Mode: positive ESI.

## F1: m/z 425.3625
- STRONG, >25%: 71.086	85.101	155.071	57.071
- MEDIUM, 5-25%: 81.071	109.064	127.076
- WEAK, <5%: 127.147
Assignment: [M+H]+ of DINCH (C26H48O4); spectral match. CC(C)CCCCCCOC(=O)C1CCCCC1C(=O)OCCCCCCC(C)C. RT = 6002 s.
Peak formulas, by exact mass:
m/z 57.071 C4H9+
m/z 71.086 C5H11+
m/z 81.071 C6H9+
m/z 85.101 C6H13+
m/z 109.064 C7H9O+
m/z 127.076 C7H11O2+
m/z 127.147 C9H19+
m/z 155.071 C8H11O3+

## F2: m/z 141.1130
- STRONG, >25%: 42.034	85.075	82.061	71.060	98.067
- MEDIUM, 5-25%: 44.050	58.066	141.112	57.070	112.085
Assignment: Putatively Methenamine (C6H12N4, [M+H]+): C1N2CN3CN1CN(C2)C3. RT = 5930 s.
Peak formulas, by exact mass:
m/z 42.034 C2H4N+ (C4H9N3 lost)
m/z 44.050 C2H6N+ (C4H7N3 lost)
m/z 58.066 C3H8N+ (C3H5N3 lost)
m/z 71.060 C3H7N2+ (C3H6N2 lost)

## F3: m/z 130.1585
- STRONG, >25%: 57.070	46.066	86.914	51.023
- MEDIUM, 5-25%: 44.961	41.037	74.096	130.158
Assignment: Composition C8H20N+; not identified further. Likely class: Organonitrogen compounds. RT = 6018 s.
Peak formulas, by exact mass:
m/z 46.066 C2H8N+ (C6H12 lost)
m/z 57.070 C4H9+ (C4H11N lost)
m/z 74.096 C4H12N+ (C4H8 lost)
m/z 130.158 precursor

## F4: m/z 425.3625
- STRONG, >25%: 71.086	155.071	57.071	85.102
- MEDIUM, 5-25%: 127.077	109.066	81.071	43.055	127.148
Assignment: [M+H]+ of DINCH (C26H48O4); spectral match. C1CCC(C(=O)OCCCCCCC(C)C)C(C(=O)OCCCCCCC(C)C)C1. RT = 6001 s.
Peak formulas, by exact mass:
m/z 57.071 C4H9+
m/z 71.086 C5H11+
m/z 81.071 C6H9+
m/z 85.102 C6H13+
m/z 109.066 C7H9O+
m/z 127.148 C9H19+
m/z 155.071 C8H11O3+

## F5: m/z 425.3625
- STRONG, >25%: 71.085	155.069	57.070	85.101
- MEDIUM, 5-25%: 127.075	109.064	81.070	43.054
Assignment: [M+H]+, C26H48O4, CC(C)CCCCCCOC(=O)C1CCCCC1C(=O)OCCCCCCC(C)C, DINCH [level 2]. RT = 6034 s.
Peak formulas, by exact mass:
m/z 57.070 C4H9+
m/z 71.085 C5H11+
m/z 81.070 C6H9+
m/z 85.101 C6H13+
m/z 109.064 C7H9O+
m/z 127.075 C7H11O2+
m/z 155.069 C8H11O3+

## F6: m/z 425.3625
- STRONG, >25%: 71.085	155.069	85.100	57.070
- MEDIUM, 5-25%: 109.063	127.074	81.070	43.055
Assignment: Putatively DINCH (C26H48O4, [M+H]+): CC(C)CCCCCCOC(=O)C1CCCCC1C(=O)OCCCCCCC(C)C. RT = 5969 s.
Peak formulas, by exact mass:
m/z 57.070 C4H9+
m/z 71.085 C5H11+
m/z 81.070 C6H9+
m/z 127.074 C7H11O2+

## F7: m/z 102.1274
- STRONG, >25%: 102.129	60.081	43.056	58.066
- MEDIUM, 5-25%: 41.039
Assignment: Composition C6H16N+; not identified further. RT = 5928 s.
Peak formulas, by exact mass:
m/z 41.039 C3H5+ (C3H11N lost)
m/z 58.066 C3H8N+ (C3H8 lost)
m/z 60.081 C3H10N+ (C3H6 lost)
m/z 102.129 precursor

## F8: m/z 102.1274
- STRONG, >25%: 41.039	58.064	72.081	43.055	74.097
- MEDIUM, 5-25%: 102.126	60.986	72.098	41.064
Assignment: Composition C6H16N+; not identified further. Likely class: Organonitrogen compounds. RT = 5927 s.
Peak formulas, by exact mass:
m/z 41.039 C3H5+ (C3H11N lost)
m/z 43.055 C3H7+ (C3H9N lost)
m/z 58.064 C3H8N+ (C3H8 lost)
m/z 72.081 C4H10N+ (C2H6 lost)
m/z 74.097 C4H12N+ (C2H4 lost)

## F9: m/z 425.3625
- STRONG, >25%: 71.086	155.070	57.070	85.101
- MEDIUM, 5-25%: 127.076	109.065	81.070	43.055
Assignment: DINCH, C26H48O4, [M+H]+, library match (level 2). SMILES CC(C)CCCCCCOC(=O)C1CCCCC1C(=O)OCCCCCCC(C)C. RT = 5938 s.
Peak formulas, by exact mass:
m/z 57.070 C4H9+
m/z 71.086 C5H11+
m/z 81.070 C6H9+
m/z 85.101 C6H13+
m/z 109.065 C7H9O+
m/z 127.076 C7H11O2+
m/z 155.070 C8H11O3+

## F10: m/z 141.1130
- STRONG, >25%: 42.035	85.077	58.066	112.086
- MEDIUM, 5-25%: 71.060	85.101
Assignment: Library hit: Methenamine; C6H12N4; [M+H]+; C1N2CN3CN1CN(C2)C3. (Triazinanes). RT = 5964 s.
Peak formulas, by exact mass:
m/z 58.066 C3H8N+ (C3H5N3 lost)
m/z 71.060 C3H7N2+ (C3H6N2 lost)
m/z 85.077 C4H9N2+ (C2H4N2 lost)
m/z 112.086 C5H10N3+ (CH3N lost)

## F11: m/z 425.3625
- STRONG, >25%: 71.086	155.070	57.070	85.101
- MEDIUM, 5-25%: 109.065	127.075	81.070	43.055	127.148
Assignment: [M+H]+ of DINCH (C26H48O4); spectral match. CC(C)CCCCCCOC(=O)C1CCCCC1C(=O)OCCCCCCC(C)C. RT = 5905 s.
Peak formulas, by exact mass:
m/z 57.070 C4H9+
m/z 71.086 C5H11+
m/z 81.070 C6H9+
m/z 85.101 C6H13+
m/z 109.065 C7H9O+
m/z 127.075 C7H11O2+
m/z 127.148 C9H19+
m/z 155.070 C8H11O3+

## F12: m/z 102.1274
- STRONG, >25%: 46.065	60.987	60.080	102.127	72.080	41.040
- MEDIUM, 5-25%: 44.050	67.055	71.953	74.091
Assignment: Likely formula C6H15N ([M+H]+, ion C6H16N+). Likely class: Organonitrogen compounds. RT = 5994 s.
Peak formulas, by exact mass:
m/z 41.040 C3H5+ (C3H11N lost)
m/z 44.050 C2H6N+ (C4H10 lost)
m/z 46.065 C2H8N+ (C4H8 lost)
m/z 60.080 C3H10N+ (C3H6 lost)
m/z 72.080 C4H10N+ (C2H6 lost)
m/z 102.127 precursor
Ranked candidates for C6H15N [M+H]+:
Triethylamine, CCN(CC)CC (0.25)
Diisopropylamine, CC(C)NC(C)C (0.06)
Dipropylamine, CCCNCCC (0.05)
not listed (0.64)

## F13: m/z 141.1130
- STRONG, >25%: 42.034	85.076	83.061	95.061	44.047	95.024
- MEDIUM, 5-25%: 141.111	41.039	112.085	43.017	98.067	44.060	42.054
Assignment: Formula C6H12N4, ion [M+H]+. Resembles Methenamine (C1N2CN3CN(C2)CN1C3) but not peak for peak; possibly an isomer. (Triazinanes). RT = 5929 s.
Peak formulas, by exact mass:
m/z 42.034 C2H4N+ (C4H9N3 lost)
m/z 83.061 C4H7N2+ (C2H6N2 lost)
m/z 85.076 C4H9N2+ (C2H4N2 lost)

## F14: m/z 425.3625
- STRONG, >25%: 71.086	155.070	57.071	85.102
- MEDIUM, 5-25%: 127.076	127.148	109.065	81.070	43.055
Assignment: [M+H]+ of DINCH (C26H48O4); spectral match. CC(C)CCCCCCOC(=O)C1CCCCC1C(=O)OCCCCCCC(C)C. RT = 6033 s.
Peak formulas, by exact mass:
m/z 57.071 C4H9+
m/z 71.086 C5H11+
m/z 81.070 C6H9+
m/z 85.102 C6H13+
m/z 109.065 C7H9O+
m/z 127.076 C7H11O2+
m/z 127.148 C9H19+
m/z 155.070 C8H11O3+

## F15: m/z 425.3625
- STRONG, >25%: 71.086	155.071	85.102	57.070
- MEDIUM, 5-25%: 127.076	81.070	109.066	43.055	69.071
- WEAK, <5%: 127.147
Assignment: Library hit: DINCH; C26H48O4; [M+H]+; CC(C)CCCCCCOC(=O)C1CCCCC1C(=O)OCCCCCCC(C)C. RT = 5970 s.
Peak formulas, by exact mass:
m/z 57.070 C4H9+
m/z 71.086 C5H11+
m/z 81.070 C6H9+
m/z 85.102 C6H13+
m/z 109.066 C7H9O+
m/z 127.076 C7H11O2+
m/z 127.147 C9H19+
m/z 155.071 C8H11O3+

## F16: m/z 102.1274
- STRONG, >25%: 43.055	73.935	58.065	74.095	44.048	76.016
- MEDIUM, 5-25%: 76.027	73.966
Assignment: Composition C6H16N+; not identified further. Likely class: Organonitrogen compounds. RT = 6026 s.
Peak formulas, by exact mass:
m/z 43.055 C3H7+ (C3H9N lost)
m/z 44.048 C2H6N+ (C4H10 lost)
m/z 58.065 C3H8N+ (C3H8 lost)

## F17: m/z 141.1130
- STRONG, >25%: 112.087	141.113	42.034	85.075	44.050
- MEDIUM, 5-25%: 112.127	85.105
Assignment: Methenamine, C1N2CN3CN1CN(C2)C3; C6H12N4, [M+H]+. No standard was run. Likely class: Diazinanes. RT = 5996 s.
Peak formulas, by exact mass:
m/z 42.034 C2H4N+ (C4H9N3 lost)
m/z 44.050 C2H6N+ (C4H7N3 lost)
m/z 85.075 C4H9N2+ (C2H4N2 lost)
m/z 112.087 C5H10N3+ (CH3N lost)
m/z 141.113 precursor
Ranked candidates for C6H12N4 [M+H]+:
Methenamine, C1N2CN3CN1CN(C2)C3 (0.91)
not listed (0.09)

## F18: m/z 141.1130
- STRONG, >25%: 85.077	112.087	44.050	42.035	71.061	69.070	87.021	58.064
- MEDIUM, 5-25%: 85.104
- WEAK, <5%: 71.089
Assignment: C6H12N4, seen as [M+H]+. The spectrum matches Methenamine, C1N2CN3CN1CN(C2)C3 (MSI level 2). Class: Triazinanes. RT = 5998 s.
Peak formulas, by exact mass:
m/z 42.035 C2H4N+ (C4H9N3 lost)
m/z 44.050 C2H6N+ (C4H7N3 lost)
m/z 71.061 C3H7N2+ (C3H6N2 lost)
m/z 85.077 C4H9N2+ (C2H4N2 lost)
m/z 112.087 C5H10N3+ (CH3N lost)

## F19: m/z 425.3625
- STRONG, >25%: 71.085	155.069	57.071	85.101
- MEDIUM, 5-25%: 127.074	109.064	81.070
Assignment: [M+H]+ of DINCH (C26H48O4); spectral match. CC(C)CCCCCCOC(=O)C1CCCCC1C(=O)OCCCCCCC(C)C. RT = 5937 s.
Peak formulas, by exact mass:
m/z 57.071 C4H9+
m/z 71.085 C5H11+
m/z 81.070 C6H9+
m/z 85.101 C6H13+
m/z 155.069 C8H11O3+

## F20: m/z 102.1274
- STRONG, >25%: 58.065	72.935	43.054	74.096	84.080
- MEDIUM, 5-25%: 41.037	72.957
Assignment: Composition C6H16N+; not identified further. Likely class: Organonitrogen compounds. RT = 5961 s.
Peak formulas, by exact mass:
m/z 43.054 C3H7+ (C3H9N lost)
m/z 58.065 C3H8N+ (C3H8 lost)
m/z 74.096 C4H12N+ (C2H4 lost)

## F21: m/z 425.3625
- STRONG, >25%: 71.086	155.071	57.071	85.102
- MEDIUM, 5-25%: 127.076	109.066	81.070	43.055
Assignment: C26H48O4, seen as [M+H]+. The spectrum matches DINCH, C(CCCOC(=O)C1CCCCC1C(=O)OCCCCCCC(C)C)CCC(C)C (MSI level 2). RT = 5874 s.
Peak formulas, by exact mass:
m/z 57.071 C4H9+
m/z 71.086 C5H11+
m/z 81.070 C6H9+
m/z 85.102 C6H13+
m/z 109.066 C7H9O+
m/z 127.076 C7H11O2+
m/z 155.071 C8H11O3+

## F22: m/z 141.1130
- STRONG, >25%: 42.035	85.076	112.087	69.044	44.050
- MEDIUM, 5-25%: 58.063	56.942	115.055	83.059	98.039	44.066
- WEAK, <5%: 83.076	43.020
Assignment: Tentative: Methenamine (C6H12N4, [M+H]+), C1N2CN3CN1CN(C2)C3, or a close isomer. Class: Triazinanes. RT = 5896 s.
Peak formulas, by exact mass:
m/z 42.035 C2H4N+ (C4H9N3 lost)
m/z 44.050 C2H6N+ (C4H7N3 lost)
m/z 69.044 C3H5N2+ (C3H8N2 lost)
m/z 83.059 C4H7N2+ (C2H6N2 lost)
m/z 85.076 C4H9N2+ (C2H4N2 lost)
m/z 112.087 C5H10N3+ (CH3N lost)

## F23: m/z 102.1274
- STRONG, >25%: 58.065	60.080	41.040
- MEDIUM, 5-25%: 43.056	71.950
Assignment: Composition C6H16N+; not identified further. Likely class: Organonitrogen compounds. RT = 6027 s.
Peak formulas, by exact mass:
m/z 58.065 C3H8N+ (C3H8 lost)
m/z 60.080 C3H10N+ (C3H6 lost)

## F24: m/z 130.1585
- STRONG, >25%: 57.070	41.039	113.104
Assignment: Composition C8H20N+; not identified further. Likely class: Organonitrogen compounds. RT = 6015 s.
Peak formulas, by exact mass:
m/z 41.039 C3H5+ (C5H15N lost)
m/z 57.070 C4H9+ (C4H11N lost)

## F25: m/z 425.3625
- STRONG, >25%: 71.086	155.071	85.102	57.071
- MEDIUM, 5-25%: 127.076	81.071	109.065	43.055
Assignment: Neutral formula C26H48O4 ([M+H]+); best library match DINCH, SMILES C1CCCC(C(=O)OCCCCCCC(C)C)C1C(=O)OCCCCCCC(C)C. RT = 5906 s.
Peak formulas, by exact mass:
m/z 57.071 C4H9+
m/z 71.086 C5H11+
m/z 81.071 C6H9+
m/z 85.102 C6H13+
m/z 109.065 C7H9O+
m/z 127.076 C7H11O2+
m/z 155.071 C8H11O3+

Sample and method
Sample origin: Homo sapiens
MS platform: 6545 Q-TOF LC/MS
Sample metadata: blank injection
Study: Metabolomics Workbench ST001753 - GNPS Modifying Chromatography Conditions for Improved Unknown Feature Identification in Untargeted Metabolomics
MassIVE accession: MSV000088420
